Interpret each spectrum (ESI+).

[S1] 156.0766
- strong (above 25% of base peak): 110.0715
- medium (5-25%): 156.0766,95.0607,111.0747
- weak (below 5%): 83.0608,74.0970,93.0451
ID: [M+H]+ of C6H9N3O2: histidine, NC(Cc1c[nH]cn1)C(=O)O. It comes off at 0.2 min.
Structure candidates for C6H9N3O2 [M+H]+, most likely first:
- 91% histidine, NC(Cc1c[nH]cn1)C(=O)O
- 9% other
Assigned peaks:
- 156.0766 C6H10N3O2+ (precursor)
- 110.0715 C5H8N3+ histidine immonium
- 95.0607 C5H7N2+ loss of CH3NO2

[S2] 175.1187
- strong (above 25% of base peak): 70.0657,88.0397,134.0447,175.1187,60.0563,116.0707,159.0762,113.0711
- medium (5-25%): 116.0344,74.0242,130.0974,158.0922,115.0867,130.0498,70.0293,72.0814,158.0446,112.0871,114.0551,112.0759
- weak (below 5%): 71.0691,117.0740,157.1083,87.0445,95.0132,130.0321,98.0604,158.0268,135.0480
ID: Ion C6H15N4O2+, likely [M+H]+ of C6H14N4O2; structure open. It comes off at 0.2 min.
Structure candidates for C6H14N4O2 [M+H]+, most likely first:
- 49% Arginine, NC(N)=NCCCC(N)C(=O)O
- 51% other
Assigned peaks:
- 175.1187 C6H15N4O2+ (precursor)
- 158.0922 C6H12N3O2+ loss of NH3
- 130.0974 C5H12N3O+ loss of CH3NO
- 116.0707 C5H10NO2+ loss of CH5N3
- 115.0867 C5H11N2O+ loss of CH4N2O
- 114.0551 C5H8NO2+ loss of CH7N3
- 113.0711 C5H9N2O+ loss of CH6N2O
- 112.0871 C5H10N3+ loss of CH5NO2
- 88.0397 C3H6NO2+ loss of C3H9N3
- 74.0242 C2H4NO2+
- 72.0814 C4H10N+
- 70.0657 C4H8N+
- 70.0293 C3H4NO+

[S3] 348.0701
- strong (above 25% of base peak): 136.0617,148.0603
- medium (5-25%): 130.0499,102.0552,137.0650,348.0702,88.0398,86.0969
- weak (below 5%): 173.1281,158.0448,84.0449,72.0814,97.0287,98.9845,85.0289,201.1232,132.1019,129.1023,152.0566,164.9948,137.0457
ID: Ion C10H15N5O7P+, likely [M+H]+ of C10H14N5O7P; structure open. It comes off at 0.3 min.
Structure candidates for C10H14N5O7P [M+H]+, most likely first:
- 48% 2'-Adenylic acid, Nc1ncnc2c1ncn2C1OC(CO)C(O)C1OP(=O)(O)O
- 12% 3'-AMP, Nc1ncnc2c1ncn2C1OC(CO)C(OP(=O)(O)O)C1O
- 6% Nc1ncnc2c1ncn2C1OC(CO)C2OP(O)(O)(O)OC21
- 4% adenosine 5'-monophosphate, Nc1ncnc2c1ncn2C1OC(COP(=O)(O)O)C(O)C1O
- 4% Nc1ncnc2c1ncn2C1OC(CO)C(O)(P(=O)(O)O)C1O
- 26% other
Assigned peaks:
- 348.0702 C10H15N5O7P+ (precursor)
- 158.0448 C6H8NO4+
- 148.0603 C5H10NO4+
- 130.0499 C5H8NO3+
- 102.0552 C4H8NO2+
- 88.0398 C3H6NO2+
- 86.0969 C5H12N+
- 84.0449 C4H6NO+

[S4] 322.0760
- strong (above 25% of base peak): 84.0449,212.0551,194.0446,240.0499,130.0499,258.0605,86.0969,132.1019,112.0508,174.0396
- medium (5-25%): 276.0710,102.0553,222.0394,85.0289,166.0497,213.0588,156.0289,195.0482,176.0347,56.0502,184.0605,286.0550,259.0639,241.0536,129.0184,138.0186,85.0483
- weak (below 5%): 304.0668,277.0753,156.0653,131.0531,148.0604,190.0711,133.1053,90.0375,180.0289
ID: Ion C11H16NO10+, likely [M+H]+ of C11H15NO10; structure open. It comes off at 0.4 min.
Structure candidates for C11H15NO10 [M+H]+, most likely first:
- 30% O=C(O)CCC(NC(=O)CC(O)(CC(=O)O)C(=O)O)C(=O)O
- 23% O=C(O)CCC(NC(=O)C(O)(CC(=O)O)CC(=O)O)C(=O)O
- 5% NC(CCC(=O)O)C(=O)OC(CC(=O)O)(CC(=O)O)C(=O)O
- 42% other
Assigned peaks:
- 304.0668 C11H14NO9+ loss of H2O
- 276.0710 C10H14NO8+ loss of CH2O2
- 258.0605 C10H12NO7+ loss of CH2O2 + H2O
- 240.0499 C10H10NO6+ loss of CH6O4
- 222.0394 C10H8NO5+
- 212.0551 C9H10NO5+
- 194.0446 C9H8NO4+
- 184.0605 C8H10NO4+
- 176.0347 C9H6NO3+
- 174.0396 C6H8NO5+
- 166.0497 C8H8NO3+
- 156.0289 C6H6NO4+
- 138.0186 C6H4NO3+
- 130.0499 C5H8NO3+
- 129.0184 C5H5O4+
- 102.0553 C4H8NO2+
- 86.0969 C5H12N+
- 85.0289 C4H5O2+
- 84.0449 C4H6NO+
- 56.0502 C3H6N+

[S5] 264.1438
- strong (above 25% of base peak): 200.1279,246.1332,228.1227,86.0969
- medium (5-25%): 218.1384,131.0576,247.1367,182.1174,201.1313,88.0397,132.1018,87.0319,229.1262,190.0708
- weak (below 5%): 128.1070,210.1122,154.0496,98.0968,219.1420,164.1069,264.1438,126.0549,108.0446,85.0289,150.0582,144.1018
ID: Ion C11H22NO6+, likely [M+H]+ of C11H21NO6; structure open. It comes off at 0.4 min.
Structure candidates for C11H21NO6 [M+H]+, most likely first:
- 19% CC(C)CC(NCC(=O)C(O)C(O)CO)C(=O)O
- 6% CC(C)CC(NCC1(O)OCC(O)C1O)C(=O)O (in silico)
- 75% other
Assigned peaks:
- 264.1438 C11H22NO6+ (precursor)
- 246.1332 C11H20NO5+ loss of H2O
- 228.1227 C11H18NO4+ loss of 2 H2O
- 218.1384 C10H20NO4+ loss of CH2O2
- 200.1279 C10H18NO3+ loss of CH2O2 + H2O
- 190.0708 C7H12NO5+ loss of C4H10O
- 182.1174 C10H16NO2+ loss of CH6O4
- 132.1018 C6H14NO2+
- 128.1070 C7H14NO+
- 88.0397 C3H6NO2+
- 86.0969 C5H12N+

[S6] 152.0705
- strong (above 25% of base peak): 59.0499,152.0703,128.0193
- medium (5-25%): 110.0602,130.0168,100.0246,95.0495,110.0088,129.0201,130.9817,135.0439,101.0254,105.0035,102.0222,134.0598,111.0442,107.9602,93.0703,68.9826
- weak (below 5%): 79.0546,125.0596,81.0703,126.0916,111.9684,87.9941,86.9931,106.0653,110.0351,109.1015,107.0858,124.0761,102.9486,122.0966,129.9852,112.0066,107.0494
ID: The ion is C8H10NO2+. Possibly formed in the source. It comes off at 0.5 min.
Assigned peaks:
- 152.0703 C8H10NO2+ (precursor)
- 135.0439 C8H7O2+ loss of NH3
- 134.0598 C8H8NO+ loss of H2O
- 125.0596 C7H9O2+ loss of HCN
- 111.0442 C6H7O2+ loss of C2H3N
- 110.0602 C6H8NO+ loss of C2H2O
- 95.0495 C6H7O+ loss of C2H3NO
- 93.0703 C7H9+ loss of CHNO2
- 81.0703 C6H9+ loss of C2HNO2
- 79.0546 C6H7+ loss of C2H3NO2
- 59.0499 C3H7O+ loss of C5H3NO

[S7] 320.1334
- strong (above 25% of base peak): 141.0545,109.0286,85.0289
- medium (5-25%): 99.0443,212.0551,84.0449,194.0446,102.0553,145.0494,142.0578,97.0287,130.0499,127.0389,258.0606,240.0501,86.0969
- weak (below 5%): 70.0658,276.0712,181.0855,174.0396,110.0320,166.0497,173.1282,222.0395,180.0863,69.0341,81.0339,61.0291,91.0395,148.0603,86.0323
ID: Ion C13H22NO8+, likely [M+NH4]+ of C13H18O8; structure open. Class: Organooxygen compounds. It comes off at 0.5 min.
Structure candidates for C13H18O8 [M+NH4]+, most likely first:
- 7% COc1cc(O)cc(OC2OC(CO)C(O)C(O)C2O)c1
- 5% Methoxybenzenediol + O-Hex, COc1cc(O)ccc1OC1OC(CO)C(O)C(O)C1O
- 5% Tachioside, COc1cc(OC2OC(CO)C(O)C(O)C2O)ccc1O
- 83% other
Assigned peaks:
- 276.0712 C10H14NO8+ loss of C3H8
- 258.0606 C10H12NO7+ loss of C3H10O
- 240.0501 C10H10NO6+ loss of C3H12O2
- 181.0855 C10H13O3+
- 174.0396 C6H8NO5+
- 145.0494 C6H9O4+
- 141.0545 C7H9O3+
- 127.0389 C6H7O3+
- 109.0286 C6H5O2+
- 99.0443 C5H7O2+
- 97.0287 C5H5O2+
- 85.0289 C4H5O2+

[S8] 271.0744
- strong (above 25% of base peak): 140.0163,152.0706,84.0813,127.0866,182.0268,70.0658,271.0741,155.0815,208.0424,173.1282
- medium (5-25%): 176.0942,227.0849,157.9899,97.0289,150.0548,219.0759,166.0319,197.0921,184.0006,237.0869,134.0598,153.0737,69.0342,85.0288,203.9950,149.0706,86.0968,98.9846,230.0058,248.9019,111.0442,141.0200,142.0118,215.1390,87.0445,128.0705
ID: Ion C11H15N2O4S+, likely [M+H]+ of C11H14N2O4S; structure open. Class: Carboxylic acids and derivatives. It comes off at 0.5 min.
Structure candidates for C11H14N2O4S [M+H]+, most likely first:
- 43% 3-(Cystein-S-yl)paracetamol, CC(=O)Nc1ccc(O)c(SCC(N)C(=O)O)c1
- 57% other
Assigned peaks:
- 271.0741 C11H15N2O4S+ (precursor)
- 237.0869 C11H13N2O4+ loss of H2S
- 227.0849 C10H15N2O2S+ loss of CO2
- 219.0759 C11H11N2O3+ loss of H4OS
- 208.0424 C10H10NO2S+ loss of CH5NO2
- 197.0921 C9H13N2O3+ loss of C2H2OS
- 182.0268 C8H8NO2S+ loss of C3H7NO2
- 176.0942 C10H12N2O+•
- 166.0319 C8H8NOS+
- 155.0815 C7H11N2O2+
- 152.0706 C8H10NO2+
- 150.0548 C8H8NO2+
- 149.0706 C8H9N2O+
- 140.0163 C6H6NOS+
- 134.0598 C8H8NO+
- 128.0705 C6H10NO2+
- 127.0866 C6H11N2O+
- 111.0442 C6H7O2+
- 97.0289 C5H5O2+
- 87.0445 C4H7O2+
- 86.0968 C5H12N+
- 85.0288 C4H5O2+
- 84.0813 C5H10N+
- 70.0658 C4H8N+
- 69.0342 C4H5O+

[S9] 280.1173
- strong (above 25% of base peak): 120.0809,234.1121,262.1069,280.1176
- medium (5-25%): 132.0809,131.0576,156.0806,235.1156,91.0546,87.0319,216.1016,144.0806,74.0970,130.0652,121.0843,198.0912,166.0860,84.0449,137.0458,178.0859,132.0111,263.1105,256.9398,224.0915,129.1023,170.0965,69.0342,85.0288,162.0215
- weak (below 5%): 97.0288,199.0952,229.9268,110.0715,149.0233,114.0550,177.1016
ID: The ion is C14H18NO5+. Class: Carboxylic acids and derivatives. It comes off at 0.5 min.
Structure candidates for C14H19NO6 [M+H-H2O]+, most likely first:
- 27% O=C(O)C(Cc1ccccc1)NCC(=O)C(O)C(O)CO
- 11% O=C(O)C(Cc1ccccc1)NCC1(O)OCC(O)C1O
- 62% other
Assigned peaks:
- 280.1176 C14H18NO5+ (precursor)
- 234.1121 C13H16NO3+ loss of CH2O2
- 224.0915 C11H14NO4+ loss of C3H4O
- 216.1016 C13H14NO2+ loss of CH2O2 + H2O
- 198.0912 C13H12NO+ loss of CH6O4
- 178.0859 C10H12NO2+
- 170.0965 C12H12N+
- 166.0860 C9H12NO2+
- 156.0806 C11H10N+
- 149.0233 C8H5O3+
- 144.0806 C10H10N+
- 132.0809 C9H10N+
- 130.0652 C9H8N+
- 120.0809 C8H10N+
- 114.0550 C5H8NO2+
- 97.0288 C5H5O2+
- 91.0546 C7H7+
- 85.0288 C4H5O2+
- 84.0449 C4H6NO+
- 74.0970 C4H12N+
- 69.0342 C4H5O+

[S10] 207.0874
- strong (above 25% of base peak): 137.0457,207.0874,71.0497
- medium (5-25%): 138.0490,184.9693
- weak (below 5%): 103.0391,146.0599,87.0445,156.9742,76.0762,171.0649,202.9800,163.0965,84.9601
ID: Ion C9H11N4O2+, likely [M+H]+ of C9H10N4O2; structure open. Class: Imidazopyrimidines. It comes off at 0.6 min.
Structure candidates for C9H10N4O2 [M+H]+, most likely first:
- 13% CC(=O)CCn1cnc2c(=O)[nH]cnc21 (in silico)
- 7% CC(=O)CCn1cnc2nc[nH]c(=O)c21 (in silico)
- 4% 9-(oxolan-2-yl)-1H-purin-6-one, O=c1[nH]cnc2c1ncn2C1CCCO1
- 76% other
Assigned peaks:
- 207.0874 C9H11N4O2+ (precursor)
- 137.0457 C5H5N4O+ loss of C4H6O
- 71.0497 C4H7O+

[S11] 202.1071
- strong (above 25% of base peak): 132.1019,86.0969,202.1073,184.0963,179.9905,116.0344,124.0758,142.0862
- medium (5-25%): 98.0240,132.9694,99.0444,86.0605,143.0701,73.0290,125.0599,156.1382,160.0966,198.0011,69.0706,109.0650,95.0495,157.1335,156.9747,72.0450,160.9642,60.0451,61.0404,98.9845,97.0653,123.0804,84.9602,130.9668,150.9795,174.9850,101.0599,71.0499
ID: The ion is C9H16NO4+. Class: Carboxylic acids and derivatives. It comes off at 0.6 min.
Assigned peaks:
- 202.1073 C9H16NO4+ (precursor)
- 184.0963 C9H14NO3+ loss of H2O
- 160.0966 C7H14NO3+ loss of C2H2O
- 143.0701 C7H11O3+ loss of C2H5NO
- 142.0862 C7H12NO2+ loss of C2H4O2
- 132.1019 C6H14NO2+ loss of C3H2O2
- 125.0599 C7H9O2+ loss of C2H7NO2
- 124.0758 C7H10NO+ loss of C2H6O3
- 123.0804 C8H11O+ loss of CH5NO3
- 116.0344 C4H6NO3+ loss of C5H10O
- 109.0650 C7H9O+ loss of C2H7NO3
- 101.0599 C5H9O2+
- 99.0444 C5H7O2+
- 98.0240 C4H4NO2+
- 97.0653 C6H9O+
- 95.0495 C6H7O+
- 86.0969 C5H12N+
- 86.0605 C4H8NO+
- 73.0290 C3H5O2+
- 72.0450 C3H6NO+
- 71.0499 C4H7O+
- 69.0706 C5H9+
- 60.0451 C2H6NO+

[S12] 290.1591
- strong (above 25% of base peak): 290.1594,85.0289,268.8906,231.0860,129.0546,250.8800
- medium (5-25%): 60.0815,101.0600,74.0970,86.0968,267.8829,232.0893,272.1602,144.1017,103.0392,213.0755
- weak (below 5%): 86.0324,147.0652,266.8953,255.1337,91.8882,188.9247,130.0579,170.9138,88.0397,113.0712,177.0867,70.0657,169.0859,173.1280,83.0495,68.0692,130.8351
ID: Fragments are those of a acylcarnitine. Mass fits CAR 6:1;O2, C13H23NO6, as [M+H]+. Only the carbons, unsaturation and extra oxygens of the chain are known. It comes off at 0.6 min.
Assigned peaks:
- 290.1594 C13H24NO6+ (precursor)
- 231.0860 C10H15O6+ loss of C3H9N
- 213.0755 C10H13O5+ loss of C3H11NO
- 147.0652 C6H11O4+
- 144.1017 C7H14NO2+
- 129.0546 C6H9O3+
- 103.0392 C4H7O3+
- 101.0600 C5H9O2+
- 86.0968 C5H12N+
- 85.0289 C4H5O2+
- 74.0970 C4H12N+
- 60.0815 C3H10N+

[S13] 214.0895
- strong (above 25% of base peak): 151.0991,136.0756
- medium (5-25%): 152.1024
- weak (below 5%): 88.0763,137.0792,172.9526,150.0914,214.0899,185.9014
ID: Ion C10H16NO2S+, likely [M+H]+ of C10H15NO2S; structure open. Class: Pyridines and derivatives. It comes off at 0.7 min.
Structure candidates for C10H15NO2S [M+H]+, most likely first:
- 15% 4-methoxy-3,5-dimethyl-2-(methylsulfinylmethyl)pyridine, COc1c(C)cnc(CS(C)=O)c1C
- 85% other
Assigned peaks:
- 214.0899 C10H16NO2S+ (precursor)
- 151.0991 C9H13NO+•
- 136.0756 C8H10NO+ loss of C2H6OS
- 88.0763 C4H10NO+

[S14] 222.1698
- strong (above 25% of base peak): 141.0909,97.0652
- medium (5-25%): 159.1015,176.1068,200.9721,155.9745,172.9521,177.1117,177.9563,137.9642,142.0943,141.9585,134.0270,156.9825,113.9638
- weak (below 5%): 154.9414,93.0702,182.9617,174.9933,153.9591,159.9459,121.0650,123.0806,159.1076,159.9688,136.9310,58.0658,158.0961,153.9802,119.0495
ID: Ion C10H24NO4+, likely [M+NH4]+ of C10H20O4; structure open. It comes off at 0.7 min.
Assigned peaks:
- 177.1117 C8H17O4+ loss of C2H7N
- 159.1015 C8H15O3+ loss of C2H9NO
- 141.0909 C8H13O2+ loss of C2H11NO2
- 97.0652 C6H9O+
- 93.0702 C7H9+

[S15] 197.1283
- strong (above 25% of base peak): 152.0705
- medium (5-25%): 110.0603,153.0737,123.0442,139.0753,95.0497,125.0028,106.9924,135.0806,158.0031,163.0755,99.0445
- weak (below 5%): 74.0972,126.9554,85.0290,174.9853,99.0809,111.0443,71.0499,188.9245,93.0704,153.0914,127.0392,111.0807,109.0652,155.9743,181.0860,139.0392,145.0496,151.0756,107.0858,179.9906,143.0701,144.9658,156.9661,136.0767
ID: The ion is C10H17N2O2+. It comes off at 0.8 min.
Structure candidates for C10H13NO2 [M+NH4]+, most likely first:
- 11% phenacetin, CCOc1ccc(NC(C)=O)cc1
- 89% other
Assigned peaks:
- 152.0705 C8H10NO2+ loss of C2H7N
- 139.0753 C8H11O2+ loss of C2H6N2
- 135.0806 C9H11O+ loss of CH6N2O
- 123.0442 C7H7O2+ loss of C3H10N2
- 111.0443 C6H7O2+ loss of C4H10N2
- 110.0603 C6H8NO+ loss of C4H9NO
- 99.0809 C6H11O+ loss of C4H6N2O
- 99.0445 C5H7O2+ loss of C5H10N2
- 95.0497 C6H7O+
- 85.0290 C4H5O2+
- 74.0972 C4H12N+
- 71.0499 C4H7O+

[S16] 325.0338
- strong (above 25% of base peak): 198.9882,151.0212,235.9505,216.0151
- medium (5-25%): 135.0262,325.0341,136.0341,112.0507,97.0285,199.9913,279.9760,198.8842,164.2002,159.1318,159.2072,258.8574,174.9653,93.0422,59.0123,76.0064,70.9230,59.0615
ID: Ion C10H17N2O4S3+, likely [M+H]+ of C10H16N2O4S3; structure open. It comes off at 0.8 min.
Structure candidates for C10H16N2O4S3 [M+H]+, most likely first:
- 26% Dorzolamide, CCNC1CC(C)S(=O)(=O)c2sc(S(N)(=O)=O)cc21
- 74% other
Assigned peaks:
- 325.0341 C10H17N2O4S3+ (precursor)
- 235.9505 C6H6NO3S3+ loss of C4H11NO
- 216.0151 C8H10NO2S2+
- 198.9882 C8H7O2S2+
- 151.0212 C8H7OS+
- 136.0341 C8H8S+•
- 135.0262 C8H7S+
- 97.0285 C5H5O2+
- 59.0615 C2H7N2+
- 59.0123 C2H3O2+

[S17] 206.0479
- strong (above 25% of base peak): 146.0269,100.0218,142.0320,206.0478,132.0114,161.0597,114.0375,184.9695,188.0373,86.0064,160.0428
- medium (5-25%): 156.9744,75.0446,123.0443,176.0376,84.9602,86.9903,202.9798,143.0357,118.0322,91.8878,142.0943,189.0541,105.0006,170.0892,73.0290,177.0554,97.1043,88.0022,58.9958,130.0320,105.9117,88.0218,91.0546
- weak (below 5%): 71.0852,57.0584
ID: Ion C7H12NO4S+, likely [M+H]+ of C7H11NO4S; structure open. Class: Carboxylic acids and derivatives. It comes off at 0.8 min.
Structure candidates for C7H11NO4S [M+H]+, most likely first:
- 9% CC(C(=O)O)C1NC(C(=O)O)CS1 (in silico)
- 6% CC(=O)C(O)C1NC(C(=O)O)CS1 (in silico)
- 85% other
Assigned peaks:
- 206.0478 C7H12NO4S+ (precursor)
- 188.0373 C7H10NO3S+ loss of H2O
- 176.0376 C6H10NO3S+ loss of CH2O
- 160.0428 C6H10NO2S+ loss of CH2O2
- 146.0269 C5H8NO2S+ loss of C2H4O2
- 142.0320 C6H8NOS+ loss of CH2O2 + H2O
- 132.0114 C4H6NO2S+ loss of C3H6O2
- 130.0320 C5H8NOS+ loss of C2H4O3
- 123.0443 C7H7O2+ loss of H5NO2S
- 118.0322 C4H8NOS+ loss of C3H4O3
- 114.0375 C5H8NS+ loss of C2H4O4
- 105.0006 C3H5O2S+
- 100.0218 C4H6NS+
- 91.0546 C7H7+
- 88.0218 C3H6NS+
- 88.0022 C2H2NO3+
- 86.9903 C3H3OS+
- 86.0064 C3H4NS+
- 75.0446 C3H7O2+
- 73.0290 C3H5O2+
- 71.0852 C5H11+
- 58.9958 C2H3S+

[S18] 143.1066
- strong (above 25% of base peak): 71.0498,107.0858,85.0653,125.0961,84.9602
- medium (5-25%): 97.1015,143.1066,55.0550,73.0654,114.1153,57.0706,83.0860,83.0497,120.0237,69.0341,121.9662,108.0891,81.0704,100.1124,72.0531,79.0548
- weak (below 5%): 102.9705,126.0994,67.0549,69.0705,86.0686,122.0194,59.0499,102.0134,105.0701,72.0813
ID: The ion is C8H15O2+. It comes off at 0.9 min.
Assigned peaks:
- 143.1066 C8H15O2+ (precursor)
- 125.0961 C8H13O+ loss of H2O
- 107.0858 C8H11+ loss of 2 H2O
- 97.1015 C7H13+ loss of CH2O2
- 85.0653 C5H9O+ loss of C3H6O
- 83.0860 C6H11+ loss of C2H4O2
- 83.0497 C5H7O+ loss of C3H8O
- 81.0704 C6H9+ loss of C2H6O2
- 79.0548 C6H7+ loss of C2H8O2
- 73.0654 C4H9O+ loss of C4H6O
- 71.0498 C4H7O+ loss of C4H8O
- 69.0341 C4H5O+ loss of C4H10O
- 67.0549 C5H7+ loss of C3H8O2
- 57.0706 C4H9+ loss of C4H6O2
- 55.0550 C4H7+ loss of C4H8O2

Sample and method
Species: Homo sapiens
MS platform: Q Exactive
Study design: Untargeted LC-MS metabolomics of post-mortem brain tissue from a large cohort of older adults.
Material: brain tissue
Dataset: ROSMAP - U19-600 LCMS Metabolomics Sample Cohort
